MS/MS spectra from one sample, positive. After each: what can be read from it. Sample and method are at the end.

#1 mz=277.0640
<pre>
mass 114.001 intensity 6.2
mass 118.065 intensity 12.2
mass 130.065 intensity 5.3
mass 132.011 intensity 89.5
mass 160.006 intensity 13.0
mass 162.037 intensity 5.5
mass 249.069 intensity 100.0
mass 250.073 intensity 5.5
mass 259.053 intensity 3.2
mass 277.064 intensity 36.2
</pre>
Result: The ion is C13H13N2O3S+. RT 3.2 min.
Fragment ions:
  m/z 114.001 C4H4NOS+
  m/z 118.065 C8H8N+
  m/z 130.065 C9H8N+
  m/z 132.011 C4H6NO2S+
  m/z 160.006 C5H6NO3S+
  m/z 162.037 C9H8NS+
  m/z 249.069 C12H13N2O2S+ (CO lost)
  m/z 277.064 precursor

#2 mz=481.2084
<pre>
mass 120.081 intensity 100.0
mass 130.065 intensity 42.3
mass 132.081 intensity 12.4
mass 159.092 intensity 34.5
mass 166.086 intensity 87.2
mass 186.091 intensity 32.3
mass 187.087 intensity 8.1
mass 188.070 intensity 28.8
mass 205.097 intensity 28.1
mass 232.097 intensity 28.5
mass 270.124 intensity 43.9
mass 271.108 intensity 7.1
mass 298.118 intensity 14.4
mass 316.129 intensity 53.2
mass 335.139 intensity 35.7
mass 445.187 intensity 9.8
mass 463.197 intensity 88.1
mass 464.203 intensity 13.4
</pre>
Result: Likely formula C25H28N4O6 ([M+H]+, ion C25H29N4O6+). Likely class: Carboxylic acids and derivatives. RT 3.6 min.
Candidates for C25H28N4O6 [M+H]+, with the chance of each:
  NC(CCC(=O)NC(Cc1ccccc1)C(=O)O)C(=O)NC(Cc1c[nH]c2ccccc12)C(=O)O (in silico) 0.11
  something else 0.89
Fragment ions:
  m/z 120.081 C8H10N+
  m/z 130.065 C9H8N+
  m/z 132.081 C9H10N+
  m/z 159.092 C10H11N2+
  m/z 166.086 C9H12NO2+
  m/z 186.091 C12H12NO+
  m/z 187.087 C11H11N2O+
  m/z 188.070 C11H10NO2+
  m/z 205.097 C11H13N2O2+
  m/z 232.097 C13H14NO3+
  m/z 270.124 C15H16N3O2+
  m/z 271.108 C15H15N2O3+
  m/z 298.118 C16H16N3O3+
  m/z 316.129 C16H18N3O4+
  m/z 335.139 C20H19N2O3+
  m/z 445.187 C25H25N4O4+ (2 H2O lost)
  m/z 463.197 C25H27N4O5+ (H2O lost)

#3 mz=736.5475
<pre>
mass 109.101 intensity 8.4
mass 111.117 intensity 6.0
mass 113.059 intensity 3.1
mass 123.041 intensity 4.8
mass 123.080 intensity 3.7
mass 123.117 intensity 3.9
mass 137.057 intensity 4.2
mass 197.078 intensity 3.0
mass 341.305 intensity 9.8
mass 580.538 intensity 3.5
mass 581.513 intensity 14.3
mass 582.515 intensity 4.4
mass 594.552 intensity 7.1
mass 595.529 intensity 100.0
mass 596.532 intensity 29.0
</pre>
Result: The ion is C39H79NO9P+. Likely class: Glycerophospholipids. RT 8.4 min.
Fragment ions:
  m/z 109.101 C8H13+
  m/z 111.117 C8H15+
  m/z 341.305 C21H41O3+
  m/z 581.513 C36H69O5+
  m/z 595.529 C37H71O5+

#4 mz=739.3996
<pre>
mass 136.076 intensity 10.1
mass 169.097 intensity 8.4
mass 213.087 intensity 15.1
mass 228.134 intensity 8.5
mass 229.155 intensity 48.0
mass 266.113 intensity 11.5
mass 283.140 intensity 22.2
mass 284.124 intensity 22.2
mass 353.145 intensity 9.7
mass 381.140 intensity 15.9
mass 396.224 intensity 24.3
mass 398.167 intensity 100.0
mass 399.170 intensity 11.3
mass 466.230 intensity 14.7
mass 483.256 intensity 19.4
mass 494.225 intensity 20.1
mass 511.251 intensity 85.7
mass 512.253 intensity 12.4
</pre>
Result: No confident match or formula. RT 3.1 min.

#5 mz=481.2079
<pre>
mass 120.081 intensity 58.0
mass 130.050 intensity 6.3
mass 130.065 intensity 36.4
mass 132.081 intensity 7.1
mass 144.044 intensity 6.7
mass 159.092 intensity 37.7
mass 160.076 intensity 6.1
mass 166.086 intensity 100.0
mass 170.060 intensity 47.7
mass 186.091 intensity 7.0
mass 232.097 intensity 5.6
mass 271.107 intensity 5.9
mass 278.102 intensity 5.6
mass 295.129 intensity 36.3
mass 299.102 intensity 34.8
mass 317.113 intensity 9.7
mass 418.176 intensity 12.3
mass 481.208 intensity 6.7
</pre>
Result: Likely formula C25H28N4O6 ([M+H]+, ion C25H29N4O6+). Likely class: Carboxylic acids and derivatives. RT 3.2 min.
Candidates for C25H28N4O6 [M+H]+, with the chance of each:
  NC(Cc1c[nH]c2ccccc12)C(=O)NC(CCC(=O)NC(Cc1ccccc1)C(=O)O)C(=O)O (in silico) 0.16
  NC(Cc1c[nH]c2ccccc12)C(=O)NC(CCC(=O)O)C(=O)NC(Cc1ccccc1)C(=O)O 0.03
  something else 0.81
Fragment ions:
  m/z 120.081 C8H10N+
  m/z 130.050 C5H8NO3+
  m/z 130.065 C9H8N+
  m/z 132.081 C9H10N+
  m/z 144.044 C9H6NO+
  m/z 159.092 C10H11N2+
  m/z 160.076 C10H10NO+
  m/z 166.086 C9H12NO2+
  m/z 170.060 C11H8NO+
  m/z 186.091 C12H12NO+
  m/z 232.097 C13H14NO3+
  m/z 271.107 C15H15N2O3+
  m/z 278.102 C14H16NO5+
  m/z 295.129 C14H19N2O5+
  m/z 299.102 C16H15N2O4+
  m/z 317.113 C16H17N2O5+
  m/z 418.176 C24H24N3O4+ (CH5NO2 lost)
  m/z 481.208 precursor

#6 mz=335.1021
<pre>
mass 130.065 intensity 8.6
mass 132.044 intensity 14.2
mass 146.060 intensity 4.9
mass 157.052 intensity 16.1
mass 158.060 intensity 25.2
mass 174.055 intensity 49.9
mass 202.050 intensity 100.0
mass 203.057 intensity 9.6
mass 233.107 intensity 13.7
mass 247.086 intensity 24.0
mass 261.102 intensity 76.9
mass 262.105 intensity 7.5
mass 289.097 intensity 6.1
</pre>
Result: Likely formula C19H14N2O4 ([M+H]+, ion C19H15N2O4+). RT 3.8 min.
Candidates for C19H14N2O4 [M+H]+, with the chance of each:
  3-[2-(1H-indol-3-yloxy)-2-oxoethyl]indole-3-carboxylic acid, O=C(CC1(C(=O)O)C=Nc2ccccc21)Oc1c[nH]c2ccccc12 0.10
  bis(1H-indol-3-yl) propanedioate, O=C(CC(=O)Oc1c[nH]c2ccccc12)Oc1c[nH]c2ccccc12 0.07
  something else 0.83
Fragment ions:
  m/z 130.065 C9H8N+
  m/z 132.044 C8H6NO+
  m/z 146.060 C9H8NO+
  m/z 157.052 C10H7NO+•
  m/z 158.060 C10H8NO+
  m/z 174.055 C10H8NO2+
  m/z 202.050 C11H8NO3+
  m/z 233.107 C16H13N2+
  m/z 247.086 C16H11N2O+ (C3H4O3 lost)
  m/z 261.102 C17H13N2O+ (C2H2O3 lost)
  m/z 289.097 C18H13N2O2+ (CH2O2 lost)

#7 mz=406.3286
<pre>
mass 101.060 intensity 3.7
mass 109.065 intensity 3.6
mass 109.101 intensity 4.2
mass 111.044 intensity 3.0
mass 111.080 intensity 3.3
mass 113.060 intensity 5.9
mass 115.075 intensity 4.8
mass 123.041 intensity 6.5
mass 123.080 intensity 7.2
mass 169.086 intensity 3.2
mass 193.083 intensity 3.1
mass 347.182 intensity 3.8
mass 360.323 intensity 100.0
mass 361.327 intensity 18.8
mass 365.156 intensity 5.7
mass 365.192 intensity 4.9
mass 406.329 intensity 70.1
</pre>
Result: Likely formula C23H45NO3 ([M+Na]+, ion C23H45NNaO3+). Another ion of the same compound would help confirm this. RT 8.5 min.
Fragment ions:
  m/z 109.101 C8H13+
  m/z 113.060 C6H9O2+
  m/z 115.075 C6H11O2+
  m/z 123.041 C5H8NaO2+
  m/z 123.080 C8H11O+
  m/z 360.323 C22H43NNaO+ (CH2O2 lost)
  m/z 406.329 precursor

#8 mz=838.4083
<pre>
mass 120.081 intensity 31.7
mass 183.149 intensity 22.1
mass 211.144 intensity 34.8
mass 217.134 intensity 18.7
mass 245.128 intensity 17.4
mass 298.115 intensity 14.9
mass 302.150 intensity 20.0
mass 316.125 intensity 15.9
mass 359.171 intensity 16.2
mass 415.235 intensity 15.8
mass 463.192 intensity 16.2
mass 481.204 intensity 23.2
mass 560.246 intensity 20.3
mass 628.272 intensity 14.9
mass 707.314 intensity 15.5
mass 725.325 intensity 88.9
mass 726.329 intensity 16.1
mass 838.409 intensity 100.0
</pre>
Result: Likely formula C40H55N9O11 ([M+H]+, ion C40H56N9O11+). Likely class: Polypeptides. RT 3.4 min.
Fragment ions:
  m/z 120.081 C8H10N+
  m/z 183.149 C10H19N2O+
  m/z 211.144 C11H19N2O2+
  m/z 217.134 C13H17N2O+
  m/z 245.128 C14H17N2O2+
  m/z 302.150 C16H20N3O3+
  m/z 725.325 C34H45N8O10+
  m/z 838.409 precursor

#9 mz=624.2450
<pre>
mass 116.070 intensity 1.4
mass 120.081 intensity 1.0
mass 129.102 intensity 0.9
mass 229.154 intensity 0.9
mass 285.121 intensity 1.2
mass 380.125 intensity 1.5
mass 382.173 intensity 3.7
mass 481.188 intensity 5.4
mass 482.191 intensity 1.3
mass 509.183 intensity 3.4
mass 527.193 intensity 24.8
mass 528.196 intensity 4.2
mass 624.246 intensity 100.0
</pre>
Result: Likely formula C29H39N5O7S ([M+Na]+, ion C29H39N5NaO7S+). RT 3.8 min.
Fragment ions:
  m/z 116.070 C5H10NO2+
  m/z 120.081 C8H10N+
  m/z 624.246 precursor

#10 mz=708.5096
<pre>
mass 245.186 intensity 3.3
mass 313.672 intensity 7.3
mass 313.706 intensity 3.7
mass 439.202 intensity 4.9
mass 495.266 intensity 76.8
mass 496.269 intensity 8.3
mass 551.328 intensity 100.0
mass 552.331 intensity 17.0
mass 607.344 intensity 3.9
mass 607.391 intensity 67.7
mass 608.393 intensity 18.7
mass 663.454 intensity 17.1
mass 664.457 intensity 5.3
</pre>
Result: Unknown. RT 8.6 min.

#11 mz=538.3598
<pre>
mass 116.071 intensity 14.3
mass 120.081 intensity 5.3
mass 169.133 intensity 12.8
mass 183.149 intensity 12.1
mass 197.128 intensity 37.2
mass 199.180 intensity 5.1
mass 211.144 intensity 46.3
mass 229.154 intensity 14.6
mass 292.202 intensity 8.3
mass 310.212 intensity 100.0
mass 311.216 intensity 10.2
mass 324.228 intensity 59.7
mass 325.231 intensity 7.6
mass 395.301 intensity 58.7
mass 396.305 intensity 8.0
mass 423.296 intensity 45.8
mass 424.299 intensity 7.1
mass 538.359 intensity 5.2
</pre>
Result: Likely formula C27H47N5O6 ([M+H]+, ion C27H48N5O6+). Likely class: Polypeptides. RT 3.3 min.
Fragment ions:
  m/z 116.071 C5H10NO2+
  m/z 120.081 C8H10N+
  m/z 169.133 C9H17N2O+
  m/z 183.149 C10H19N2O+
  m/z 197.128 C10H17N2O2+
  m/z 199.180 C11H23N2O+
  m/z 211.144 C11H19N2O2+
  m/z 229.154 C11H21N2O3+
  m/z 292.202 C16H26N3O2+
  m/z 310.212 C16H28N3O3+
  m/z 324.228 C17H30N3O3+
  m/z 395.301 C21H39N4O3+
  m/z 423.296 C22H39N4O4+
  m/z 538.359 precursor

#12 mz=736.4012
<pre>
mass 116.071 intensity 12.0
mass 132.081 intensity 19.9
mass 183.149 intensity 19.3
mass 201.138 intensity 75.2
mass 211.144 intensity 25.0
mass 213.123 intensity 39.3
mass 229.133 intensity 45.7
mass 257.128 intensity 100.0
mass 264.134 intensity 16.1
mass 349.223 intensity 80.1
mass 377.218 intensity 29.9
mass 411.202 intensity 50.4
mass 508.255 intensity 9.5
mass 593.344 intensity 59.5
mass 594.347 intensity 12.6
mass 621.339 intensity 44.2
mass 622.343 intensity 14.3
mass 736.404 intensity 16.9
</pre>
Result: Likely formula C38H53N7O8 ([M+H]+, ion C38H54N7O8+). RT 3.7 min.
Fragment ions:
  m/z 116.071 C5H10NO2+
  m/z 132.081 C9H10N+
  m/z 183.149 C10H19N2O+
  m/z 201.138 C13H17N2+
  m/z 211.144 C11H19N2O2+
  m/z 213.123 C10H17N2O3+
  m/z 229.133 C14H17N2O+
  m/z 257.128 C15H17N2O2+
  m/z 264.134 C13H18N3O3+
  m/z 508.255 C27H34N5O5+
  m/z 736.404 precursor

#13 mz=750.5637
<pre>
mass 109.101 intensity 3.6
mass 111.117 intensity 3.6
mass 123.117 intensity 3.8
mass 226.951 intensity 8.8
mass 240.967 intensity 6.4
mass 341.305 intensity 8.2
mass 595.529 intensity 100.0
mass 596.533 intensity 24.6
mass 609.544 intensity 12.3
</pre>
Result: Tentative composition C40H81NO9P+. RT 10.8 min.
Fragment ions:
  m/z 341.305 C21H41O3+
  m/z 595.529 C37H71O5+
  m/z 609.544 C38H73O5+

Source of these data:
Organism: Streptomyces sp.
MS platform: Q Exactive
Sample metadata: method: C18 reversed phase, positive mode DDA, Q Exactive; medium: ISP-2 agar; extract: methanol; material: culture extract; time: 14 days
Project: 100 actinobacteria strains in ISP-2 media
